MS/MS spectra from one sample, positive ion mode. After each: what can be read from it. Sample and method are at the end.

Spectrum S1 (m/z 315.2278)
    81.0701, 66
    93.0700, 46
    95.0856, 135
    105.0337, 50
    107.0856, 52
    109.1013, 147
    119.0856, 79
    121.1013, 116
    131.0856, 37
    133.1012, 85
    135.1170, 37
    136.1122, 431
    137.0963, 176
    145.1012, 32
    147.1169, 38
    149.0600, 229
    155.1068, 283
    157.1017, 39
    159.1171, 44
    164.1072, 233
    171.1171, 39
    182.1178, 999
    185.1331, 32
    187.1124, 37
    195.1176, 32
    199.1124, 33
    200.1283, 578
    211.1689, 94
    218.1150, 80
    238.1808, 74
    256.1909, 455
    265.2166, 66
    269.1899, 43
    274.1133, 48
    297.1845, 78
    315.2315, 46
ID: Ion formula C16H31N2O4+; adduct and structure open. (p = 1.00). Observed at 10.0 min.
Peak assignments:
- 315.2315 precursor
- 256.1909 C14H26NO3+
- 238.1808 C14H24NO2+
- 211.1689 C13H23O2+
- 200.1283 C10H18NO3+
- 182.1178 C10H16NO2+
- 164.1072 C10H14NO+
- 159.1171 C12H15+
- 155.1068 C9H15O2+
- 149.0600 C9H9O2+
- 137.0963 C9H13O+
- 136.1122 C9H14N+
- 133.1012 C10H13+
- 121.1013 C9H13+
- 119.0856 C9H11+
- 109.1013 C8H13+
- 107.0856 C8H11+
- 105.0337 C7H5O+
- 95.0856 C7H11+
- 93.0700 C7H9+
- 81.0701 C6H9+

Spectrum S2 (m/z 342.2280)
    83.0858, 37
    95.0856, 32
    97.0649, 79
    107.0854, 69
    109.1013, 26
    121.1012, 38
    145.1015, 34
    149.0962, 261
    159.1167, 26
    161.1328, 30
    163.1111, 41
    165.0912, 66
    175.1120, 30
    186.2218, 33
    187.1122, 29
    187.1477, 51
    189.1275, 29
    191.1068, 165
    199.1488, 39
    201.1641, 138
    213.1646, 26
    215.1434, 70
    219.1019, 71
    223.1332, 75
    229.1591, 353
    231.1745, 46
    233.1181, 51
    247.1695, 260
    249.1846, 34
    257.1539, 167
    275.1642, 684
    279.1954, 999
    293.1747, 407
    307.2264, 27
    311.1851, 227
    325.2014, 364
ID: C18H32NO5+; most likely C18H28O5 as [M+NH4]+. No structure assigned. (p = 0.99). Observed at 10.0 min.
Peak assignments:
- 325.2014 C18H29O5+
- 311.1851 C17H27O5+
- 293.1747 C17H25O4+
- 279.1954 C17H27O3+
- 275.1642 C17H23O3+
- 257.1539 C17H21O2+
- 247.1695 C16H23O2+
- 231.1745 C16H23O+
- 229.1591 C16H21O+
- 223.1332 C13H19O3+
- 215.1434 C15H19O+
- 201.1641 C15H21+
- 187.1477 C14H19+
- 165.0912 C10H13O2+
- 163.1111 C11H15O+
- 149.0962 C10H13O+
- 107.0854 C8H11+
- 97.0649 C6H9O+

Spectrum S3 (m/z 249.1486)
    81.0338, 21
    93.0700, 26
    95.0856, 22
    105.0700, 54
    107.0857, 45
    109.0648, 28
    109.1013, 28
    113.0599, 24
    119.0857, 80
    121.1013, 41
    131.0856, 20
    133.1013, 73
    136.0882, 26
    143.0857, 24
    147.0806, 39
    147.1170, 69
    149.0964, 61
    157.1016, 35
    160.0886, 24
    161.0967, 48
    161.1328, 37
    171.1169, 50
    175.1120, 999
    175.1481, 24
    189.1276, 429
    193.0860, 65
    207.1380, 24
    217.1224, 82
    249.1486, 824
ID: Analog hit: Methyl jasmonate | CCC=CCC1C(=O)CCC1CC(=O)OC | [M+H-H2O]+ | delta +42.0106 | +C2H2O. That gives C15H21O3+. The link is tentative. Observed at 10.0 min.
Peak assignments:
- 249.1486 precursor
- 217.1224 C14H17O2+
- 207.1380 C13H19O2+
- 193.0860 C11H13O3+
- 189.1276 C13H17O+
- 175.1120 C12H15O+
- 161.0967 C11H13O+
- 157.1016 C12H13+
- 149.0964 C10H13O+
- 147.1170 C11H15+
- 147.0806 C10H11O+
- 133.1013 C10H13+
- 131.0856 C10H11+
- 119.0857 C9H11+
- 109.0648 C7H9O+
- 107.0857 C8H11+
- 105.0700 C8H9+
- 93.0700 C7H9+

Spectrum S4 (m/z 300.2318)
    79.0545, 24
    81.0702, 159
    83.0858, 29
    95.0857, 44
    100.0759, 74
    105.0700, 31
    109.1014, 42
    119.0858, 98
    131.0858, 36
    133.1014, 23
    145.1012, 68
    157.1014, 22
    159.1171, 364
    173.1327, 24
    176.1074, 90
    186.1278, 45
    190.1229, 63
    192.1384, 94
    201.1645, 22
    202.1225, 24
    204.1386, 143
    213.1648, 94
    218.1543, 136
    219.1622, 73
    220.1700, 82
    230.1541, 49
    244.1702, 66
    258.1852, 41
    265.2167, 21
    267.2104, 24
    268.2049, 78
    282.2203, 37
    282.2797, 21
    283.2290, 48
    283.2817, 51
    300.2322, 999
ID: Ion formula C20H30NO+; adduct and structure open. (p = 0.94). Observed at 10.1 min.
Peak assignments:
- 300.2322 precursor
- 283.2290 C20H29N+•
- 258.1852 C17H24NO+
- 244.1702 C16H22NO+
- 230.1541 C15H20NO+
- 220.1700 C14H22NO+
- 219.1622 C14H21NO+•
- 218.1543 C14H20NO+
- 213.1648 C16H21+
- 204.1386 C13H18NO+
- 202.1225 C13H16NO+
- 201.1645 C15H21+
- 192.1384 C12H18NO+
- 190.1229 C12H16NO+
- 186.1278 C13H16N+
- 176.1074 C11H14NO+
- 173.1327 C13H17+
- 159.1171 C12H15+
- 157.1014 C12H13+
- 145.1012 C11H13+
- 133.1014 C10H13+
- 131.0858 C10H11+
- 119.0858 C9H11+
- 109.1014 C8H13+
- 105.0700 C8H9+
- 100.0759 C5H10NO+
- 95.0857 C7H11+
- 83.0858 C6H11+
- 81.0702 C6H9+
- 79.0545 C6H7+

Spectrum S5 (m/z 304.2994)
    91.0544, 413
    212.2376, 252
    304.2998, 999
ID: Ion formula C21H38N+; adduct and structure open. Class: Benzene and substituted derivatives. (p = 1.00). Observed at 10.1 min.
Peak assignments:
- 304.2998 precursor
- 212.2376 C14H30N+
- 91.0544 C7H7+

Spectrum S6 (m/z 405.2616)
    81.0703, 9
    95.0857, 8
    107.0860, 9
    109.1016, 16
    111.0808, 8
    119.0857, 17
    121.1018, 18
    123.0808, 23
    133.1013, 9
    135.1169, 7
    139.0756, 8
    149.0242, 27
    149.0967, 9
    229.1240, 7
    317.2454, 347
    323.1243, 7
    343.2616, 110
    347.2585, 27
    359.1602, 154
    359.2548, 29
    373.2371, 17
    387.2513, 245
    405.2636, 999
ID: C22H38NaO5+; most likely C22H38O5 as [M+Na]+. No structure assigned. (p = 0.92). Observed at 10.1 min.
Peak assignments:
- 405.2636 precursor
- 387.2513 C22H36NaO4+
- 359.2548 C21H36NaO3+
- 347.2585 C22H35O3+
- 343.2616 C21H36NaO2+
- 317.2454 C19H34NaO2+
- 149.0242 C8H5O3+
- 123.0808 C8H11O+
- 121.1018 C9H13+
- 119.0857 C9H11+
- 109.1016 C8H13+

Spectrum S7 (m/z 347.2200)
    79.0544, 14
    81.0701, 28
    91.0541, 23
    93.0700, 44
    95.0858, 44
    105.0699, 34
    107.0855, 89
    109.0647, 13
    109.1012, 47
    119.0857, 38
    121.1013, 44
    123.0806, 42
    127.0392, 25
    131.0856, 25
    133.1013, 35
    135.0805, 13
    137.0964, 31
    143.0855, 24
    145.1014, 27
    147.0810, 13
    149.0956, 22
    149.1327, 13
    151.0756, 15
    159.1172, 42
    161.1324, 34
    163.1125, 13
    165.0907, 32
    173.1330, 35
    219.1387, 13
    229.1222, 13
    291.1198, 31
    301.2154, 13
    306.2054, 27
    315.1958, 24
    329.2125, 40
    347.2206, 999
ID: Ion formula C19H32NaO4+; adduct and structure open. This ion alone may not settle the call. (p = 0.90). Observed at 10.2 min.
Peak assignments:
- 347.2206 precursor
- 301.2154 C18H30NaO2+
- 219.1387 C14H19O2+
- 173.1330 C13H17+
- 165.0907 C10H13O2+
- 163.1125 C11H15O+
- 161.1324 C12H17+
- 159.1172 C12H15+
- 151.0756 C9H11O2+
- 149.1327 C11H17+
- 149.0956 C10H13O+
- 147.0810 C10H11O+
- 145.1014 C11H13+
- 143.0855 C11H11+
- 137.0964 C9H13O+
- 135.0805 C9H11O+
- 133.1013 C10H13+
- 131.0856 C10H11+
- 127.0392 C6H7O3+
- 123.0806 C8H11O+
- 121.1013 C9H13+
- 119.0857 C9H11+
- 109.1012 C8H13+
- 109.0647 C7H9O+
- 107.0855 C8H11+
- 105.0699 C8H9+
- 95.0858 C7H11+
- 93.0700 C7H9+
- 91.0541 C7H7+
- 81.0701 C6H9+
- 79.0544 C6H7+

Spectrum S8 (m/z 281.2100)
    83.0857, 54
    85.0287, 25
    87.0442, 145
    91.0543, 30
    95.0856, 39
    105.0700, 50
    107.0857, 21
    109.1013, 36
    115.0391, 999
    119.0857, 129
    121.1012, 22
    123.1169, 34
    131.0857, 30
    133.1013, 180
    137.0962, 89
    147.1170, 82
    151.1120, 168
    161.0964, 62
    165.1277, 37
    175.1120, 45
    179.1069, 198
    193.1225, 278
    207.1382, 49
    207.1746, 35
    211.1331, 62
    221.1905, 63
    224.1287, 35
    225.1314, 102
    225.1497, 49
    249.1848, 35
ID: Ion formula C17H29O3+; adduct and structure open. (p = 0.96). Observed at 10.3 min.
Peak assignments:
- 225.1497 C13H21O3+
- 221.1905 C15H25O+
- 211.1331 C12H19O3+
- 207.1382 C13H19O2+
- 193.1225 C12H17O2+
- 179.1069 C11H15O2+
- 151.1120 C10H15O+
- 147.1170 C11H15+
- 137.0962 C9H13O+
- 133.1013 C10H13+
- 119.0857 C9H11+
- 115.0391 C5H7O3+
- 105.0700 C8H9+
- 87.0442 C4H7O2+
- 83.0857 C6H11+

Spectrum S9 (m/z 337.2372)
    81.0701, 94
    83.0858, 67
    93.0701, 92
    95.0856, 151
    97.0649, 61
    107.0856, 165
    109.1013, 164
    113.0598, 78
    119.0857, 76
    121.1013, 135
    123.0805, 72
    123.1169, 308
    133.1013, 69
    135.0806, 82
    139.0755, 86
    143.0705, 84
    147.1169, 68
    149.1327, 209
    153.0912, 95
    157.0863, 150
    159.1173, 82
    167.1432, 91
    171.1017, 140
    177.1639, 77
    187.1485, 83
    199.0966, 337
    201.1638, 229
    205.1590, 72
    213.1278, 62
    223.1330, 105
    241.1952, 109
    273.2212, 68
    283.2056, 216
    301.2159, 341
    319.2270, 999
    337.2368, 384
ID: Ion formula C20H33O4+; adduct and structure open. (p = 1.00). Observed at 10.3 min.
Peak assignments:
- 337.2368 precursor
- 319.2270 C20H31O3+
- 301.2159 C20H29O2+
- 283.2056 C20H27O+
- 273.2212 C19H29O+
- 241.1952 C18H25+
- 223.1330 C13H19O3+
- 205.1590 C14H21O+
- 201.1638 C15H21+
- 199.0966 C10H15O4+
- 187.1485 C14H19+
- 177.1639 C13H21+
- 171.1017 C9H15O3+
- 167.1432 C11H19O+
- 159.1173 C12H15+
- 157.0863 C8H13O3+
- 153.0912 C9H13O2+
- 149.1327 C11H17+
- 147.1169 C11H15+
- 143.0705 C7H11O3+
- 139.0755 C8H11O2+
- 135.0806 C9H11O+
- 133.1013 C10H13+
- 123.1169 C9H15+
- 123.0805 C8H11O+
- 121.1013 C9H13+
- 119.0857 C9H11+
- 113.0598 C6H9O2+
- 109.1013 C8H13+
- 107.0856 C8H11+
- 97.0649 C6H9O+
- 95.0856 C7H11+
- 93.0701 C7H9+
- 83.0858 C6H11+
- 81.0701 C6H9+

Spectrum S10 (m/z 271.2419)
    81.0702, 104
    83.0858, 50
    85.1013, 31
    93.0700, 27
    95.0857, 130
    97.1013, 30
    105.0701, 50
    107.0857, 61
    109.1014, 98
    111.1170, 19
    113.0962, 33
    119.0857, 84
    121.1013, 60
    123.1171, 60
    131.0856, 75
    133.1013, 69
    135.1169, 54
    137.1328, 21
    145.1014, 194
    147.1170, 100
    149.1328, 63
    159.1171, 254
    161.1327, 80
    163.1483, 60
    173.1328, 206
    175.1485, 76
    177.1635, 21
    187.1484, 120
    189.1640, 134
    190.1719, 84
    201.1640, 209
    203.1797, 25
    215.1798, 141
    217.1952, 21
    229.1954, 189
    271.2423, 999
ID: Ion formula C20H31+; adduct and structure open. (p = 1.00). Observed at 10.4 min.
Peak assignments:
- 271.2423 precursor
- 229.1954 C17H25+
- 217.1952 C16H25+
- 215.1798 C16H23+
- 203.1797 C15H23+
- 201.1640 C15H21+
- 190.1719 C14H22+•
- 189.1640 C14H21+
- 187.1484 C14H19+
- 177.1635 C13H21+
- 175.1485 C13H19+
- 173.1328 C13H17+
- 163.1483 C12H19+
- 161.1327 C12H17+
- 159.1171 C12H15+
- 149.1328 C11H17+
- 147.1170 C11H15+
- 145.1014 C11H13+
- 137.1328 C10H17+
- 135.1169 C10H15+
- 133.1013 C10H13+
- 131.0856 C10H11+
- 123.1171 C9H15+
- 121.1013 C9H13+
- 119.0857 C9H11+
- 111.1170 C8H15+
- 109.1014 C8H13+
- 107.0857 C8H11+
- 105.0701 C8H9+
- 97.1013 C7H13+
- 95.0857 C7H11+
- 93.0700 C7H9+
- 85.1013 C6H13+
- 83.0858 C6H11+
- 81.0702 C6H9+

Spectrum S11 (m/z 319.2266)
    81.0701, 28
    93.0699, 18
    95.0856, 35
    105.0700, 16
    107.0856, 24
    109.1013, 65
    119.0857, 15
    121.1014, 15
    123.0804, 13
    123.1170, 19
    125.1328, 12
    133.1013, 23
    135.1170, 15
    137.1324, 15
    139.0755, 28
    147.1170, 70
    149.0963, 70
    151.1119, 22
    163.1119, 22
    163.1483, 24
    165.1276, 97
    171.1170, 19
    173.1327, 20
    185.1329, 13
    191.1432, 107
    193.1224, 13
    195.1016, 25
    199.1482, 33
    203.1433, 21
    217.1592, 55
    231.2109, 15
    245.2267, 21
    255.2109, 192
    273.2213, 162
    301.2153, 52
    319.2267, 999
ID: Ion formula C20H31O3+; adduct and structure open. (p = 1.00) May be an in-source fragment of S9. Observed at 10.4 min.
Peak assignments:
- 319.2267 precursor
- 273.2213 C19H29O+
- 255.2109 C19H27+
- 245.2267 C18H29+
- 231.2109 C17H27+
- 217.1592 C15H21O+
- 203.1433 C14H19O+
- 199.1482 C15H19+
- 195.1016 C11H15O3+
- 193.1224 C12H17O2+
- 191.1432 C13H19O+
- 185.1329 C14H17+
- 173.1327 C13H17+
- 171.1170 C13H15+
- 165.1276 C11H17O+
- 163.1483 C12H19+
- 163.1119 C11H15O+
- 151.1119 C10H15O+
- 149.0963 C10H13O+
- 147.1170 C11H15+
- 139.0755 C8H11O2+
- 137.1324 C10H17+
- 135.1170 C10H15+
- 133.1013 C10H13+
- 125.1328 C9H17+
- 123.1170 C9H15+
- 123.0804 C8H11O+
- 121.1014 C9H13+
- 119.0857 C9H11+
- 109.1013 C8H13+
- 107.0856 C8H11+
- 105.0700 C8H9+
- 95.0856 C7H11+
- 93.0699 C7H9+
- 81.0701 C6H9+

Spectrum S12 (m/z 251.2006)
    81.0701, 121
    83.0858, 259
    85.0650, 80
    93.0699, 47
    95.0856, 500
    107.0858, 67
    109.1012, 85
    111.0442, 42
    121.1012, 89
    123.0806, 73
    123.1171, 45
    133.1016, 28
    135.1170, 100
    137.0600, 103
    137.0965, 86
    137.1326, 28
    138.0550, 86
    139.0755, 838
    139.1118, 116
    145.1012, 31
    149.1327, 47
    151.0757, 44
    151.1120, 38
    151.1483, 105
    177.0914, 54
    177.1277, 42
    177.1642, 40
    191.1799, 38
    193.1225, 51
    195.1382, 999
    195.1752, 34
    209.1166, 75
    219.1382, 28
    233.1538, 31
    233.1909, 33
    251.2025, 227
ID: Ion formula C16H27O2+; adduct and structure open. (p = 1.00). Observed at 10.5 min.
Peak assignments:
- 251.2025 precursor
- 195.1382 C12H19O2+
- 193.1225 C12H17O2+
- 177.1642 C13H21+
- 177.1277 C12H17O+
- 151.1483 C11H19+
- 151.0757 C9H11O2+
- 149.1327 C11H17+
- 139.1118 C9H15O+
- 139.0755 C8H11O2+
- 137.0965 C9H13O+
- 137.0600 C8H9O2+
- 135.1170 C10H15+
- 123.1171 C9H15+
- 123.0806 C8H11O+
- 121.1012 C9H13+
- 111.0442 C6H7O2+
- 109.1012 C8H13+
- 107.0858 C8H11+
- 95.0856 C7H11+
- 93.0699 C7H9+
- 85.0650 C5H9O+
- 83.0858 C6H11+
- 81.0701 C6H9+

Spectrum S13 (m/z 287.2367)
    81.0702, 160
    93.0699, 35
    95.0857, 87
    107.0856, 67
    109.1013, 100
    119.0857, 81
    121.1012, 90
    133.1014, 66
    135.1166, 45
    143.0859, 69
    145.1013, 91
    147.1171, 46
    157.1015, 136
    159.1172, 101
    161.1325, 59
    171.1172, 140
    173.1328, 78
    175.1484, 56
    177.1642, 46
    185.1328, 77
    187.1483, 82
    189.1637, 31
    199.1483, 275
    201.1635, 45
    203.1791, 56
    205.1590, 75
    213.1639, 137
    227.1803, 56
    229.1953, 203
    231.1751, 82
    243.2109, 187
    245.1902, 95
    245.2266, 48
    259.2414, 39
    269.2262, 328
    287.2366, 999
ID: Ion formula C20H31O+; adduct and structure open. (p = 1.00). Observed at 10.7 min.
Peak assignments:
- 287.2366 precursor
- 269.2262 C20H29+
- 259.2414 C19H31+
- 245.2266 C18H29+
- 245.1902 C17H25O+
- 243.2109 C18H27+
- 231.1751 C16H23O+
- 229.1953 C17H25+
- 227.1803 C17H23+
- 213.1639 C16H21+
- 205.1590 C14H21O+
- 203.1791 C15H23+
- 201.1635 C15H21+
- 199.1483 C15H19+
- 189.1637 C14H21+
- 187.1483 C14H19+
- 185.1328 C14H17+
- 177.1642 C13H21+
- 175.1484 C13H19+
- 173.1328 C13H17+
- 171.1172 C13H15+
- 161.1325 C12H17+
- 159.1172 C12H15+
- 157.1015 C12H13+
- 147.1171 C11H15+
- 145.1013 C11H13+
- 143.0859 C11H11+
- 135.1166 C10H15+
- 133.1014 C10H13+
- 121.1012 C9H13+
- 119.0857 C9H11+
- 109.1013 C8H13+
- 107.0856 C8H11+
- 95.0857 C7H11+
- 93.0699 C7H9+
- 81.0702 C6H9+

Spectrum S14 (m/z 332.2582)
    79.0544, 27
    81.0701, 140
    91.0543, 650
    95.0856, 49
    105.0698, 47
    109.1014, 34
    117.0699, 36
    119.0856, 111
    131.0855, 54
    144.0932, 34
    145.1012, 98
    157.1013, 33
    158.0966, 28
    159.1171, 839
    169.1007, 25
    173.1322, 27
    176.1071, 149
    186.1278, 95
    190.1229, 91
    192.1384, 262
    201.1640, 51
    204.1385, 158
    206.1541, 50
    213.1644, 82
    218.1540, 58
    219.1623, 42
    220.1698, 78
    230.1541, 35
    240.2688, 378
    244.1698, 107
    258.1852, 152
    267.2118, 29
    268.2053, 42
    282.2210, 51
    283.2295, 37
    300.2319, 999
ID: C21H34NO2+; most likely C21H33NO2 as [M+H]+. No structure assigned. (p = 0.88). Observed at 10.7 min.
Peak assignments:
- 300.2319 C20H30NO+
- 282.2210 C20H28N+
- 268.2053 C19H26N+
- 258.1852 C17H24NO+
- 244.1698 C16H22NO+
- 220.1698 C14H22NO+
- 218.1540 C14H20NO+
- 213.1644 C16H21+
- 206.1541 C13H20NO+
- 204.1385 C13H18NO+
- 201.1640 C15H21+
- 192.1384 C12H18NO+
- 190.1229 C12H16NO+
- 186.1278 C13H16N+
- 176.1071 C11H14NO+
- 159.1171 C12H15+
- 145.1012 C11H13+
- 131.0855 C10H11+
- 119.0856 C9H11+
- 105.0698 C8H9+
- 95.0856 C7H11+
- 91.0543 C7H7+
- 81.0701 C6H9+

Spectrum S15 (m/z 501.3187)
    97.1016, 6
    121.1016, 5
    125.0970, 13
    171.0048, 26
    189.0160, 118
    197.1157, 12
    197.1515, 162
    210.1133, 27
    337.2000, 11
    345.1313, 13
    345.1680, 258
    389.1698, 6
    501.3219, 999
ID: C28H46NaO6+; most likely C28H46O6 as [M+Na]+. No structure assigned. Class: Benzene and substituted derivatives. (p = 0.99). Observed at 10.7 min.
Peak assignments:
- 501.3219 precursor
- 345.1680 C18H26NaO5+
- 345.1313 C17H22NaO6+
- 197.1515 C10H22NaO2+
- 197.1157 C9H18NaO3+
- 189.0160 C8H6NaO4+
- 125.0970 C8H13O+

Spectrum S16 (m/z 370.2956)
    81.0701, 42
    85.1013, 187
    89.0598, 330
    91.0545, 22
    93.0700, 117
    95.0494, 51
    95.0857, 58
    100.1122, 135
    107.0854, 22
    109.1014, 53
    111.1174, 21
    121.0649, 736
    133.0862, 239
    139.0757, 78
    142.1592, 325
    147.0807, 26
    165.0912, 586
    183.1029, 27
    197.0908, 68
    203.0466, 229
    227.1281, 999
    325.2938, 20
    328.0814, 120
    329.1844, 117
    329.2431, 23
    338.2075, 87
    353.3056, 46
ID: Ion formula C21H40NO4+; adduct and structure open. (p = 1.00). Observed at 10.7 min.
Peak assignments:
- 227.1281 C12H19O4+
- 165.0912 C10H13O2+
- 139.0757 C8H11O2+
- 121.0649 C8H9O+
- 109.1014 C8H13+
- 95.0857 C7H11+
- 95.0494 C6H7O+
- 93.0700 C7H9+
- 85.1013 C6H13+
- 81.0701 C6H9+

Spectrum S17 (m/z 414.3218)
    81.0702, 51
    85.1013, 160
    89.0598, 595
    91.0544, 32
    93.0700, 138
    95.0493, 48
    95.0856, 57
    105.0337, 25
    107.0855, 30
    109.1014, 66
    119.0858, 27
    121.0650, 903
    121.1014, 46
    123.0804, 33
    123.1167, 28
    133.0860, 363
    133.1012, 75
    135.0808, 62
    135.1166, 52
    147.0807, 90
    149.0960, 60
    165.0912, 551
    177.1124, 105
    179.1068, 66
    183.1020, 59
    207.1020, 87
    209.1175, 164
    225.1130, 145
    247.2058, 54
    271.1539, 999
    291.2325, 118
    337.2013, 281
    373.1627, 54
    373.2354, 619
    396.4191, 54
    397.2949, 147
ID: C23H44NO5+; most likely C23H40O5 as [M+NH4]+. No structure assigned. (p = 0.98). Observed at 10.8 min.
Peak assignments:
- 397.2949 C23H41O5+
- 271.1539 C14H23O5+
- 225.1130 C12H17O4+
- 209.1175 C12H17O3+
- 207.1020 C12H15O3+
- 183.1020 C10H15O3+
- 179.1068 C11H15O2+
- 165.0912 C10H13O2+
- 149.0960 C10H13O+
- 147.0807 C10H11O+
- 135.1166 C10H15+
- 135.0808 C9H11O+
- 133.1012 C10H13+
- 121.1014 C9H13+
- 121.0650 C8H9O+
- 109.1014 C8H13+
- 95.0856 C7H11+
- 95.0493 C6H7O+
- 93.0700 C7H9+
- 85.1013 C6H13+
- 81.0702 C6H9+

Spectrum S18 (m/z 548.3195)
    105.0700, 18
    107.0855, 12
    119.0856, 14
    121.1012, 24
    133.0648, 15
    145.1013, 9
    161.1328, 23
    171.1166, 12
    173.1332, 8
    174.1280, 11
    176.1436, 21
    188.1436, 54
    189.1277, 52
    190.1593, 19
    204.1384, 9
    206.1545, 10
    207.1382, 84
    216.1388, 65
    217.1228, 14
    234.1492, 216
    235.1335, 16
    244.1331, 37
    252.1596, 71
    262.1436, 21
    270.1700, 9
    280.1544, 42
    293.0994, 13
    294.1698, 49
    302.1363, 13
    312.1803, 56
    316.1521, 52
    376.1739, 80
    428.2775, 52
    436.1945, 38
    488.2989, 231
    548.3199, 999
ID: C28H47NNaO8+; most likely C28H47NO8 as [M+Na]+. No structure assigned. (p = 0.96). Observed at 10.8 min.
Peak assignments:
- 548.3199 precursor
- 488.2989 C26H43NNaO6+
- 436.1945 C20H31NNaO8+
- 428.2775 C24H39NNaO4+
- 376.1739 C18H27NNaO6+
- 316.1521 C16H23NNaO4+
- 312.1803 C16H26NO5+
- 302.1363 C15H21NNaO4+
- 294.1698 C16H24NO4+
- 293.0994 C13H18NaO6+
- 280.1544 C15H22NO4+
- 262.1436 C15H20NO3+
- 252.1596 C14H22NO3+
- 244.1331 C15H18NO2+
- 235.1335 C14H19O3+
- 234.1492 C14H20NO2+
- 217.1228 C14H17O2+
- 216.1388 C14H18NO+
- 207.1382 C13H19O2+
- 206.1545 C13H20NO+
- 190.1593 C13H20N+
- 189.1277 C13H17O+
- 188.1436 C13H18N+
- 176.1436 C12H18N+
- 174.1280 C12H16N+
- 171.1166 C13H15+
- 161.1328 C12H17+
- 145.1013 C11H13+
- 133.0648 C9H9O+
- 121.1012 C9H13+
- 119.0856 C9H11+
- 107.0855 C8H11+
- 105.0700 C8H9+

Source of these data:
Organism: Pseudo-nitzschia delicatissima
Mass spectrometer: Q-Exactive
Run details: extract: filtered (DOM); material: culture dissolved organic matter
Project: Pseudonitzschia Metabolomes
Accession: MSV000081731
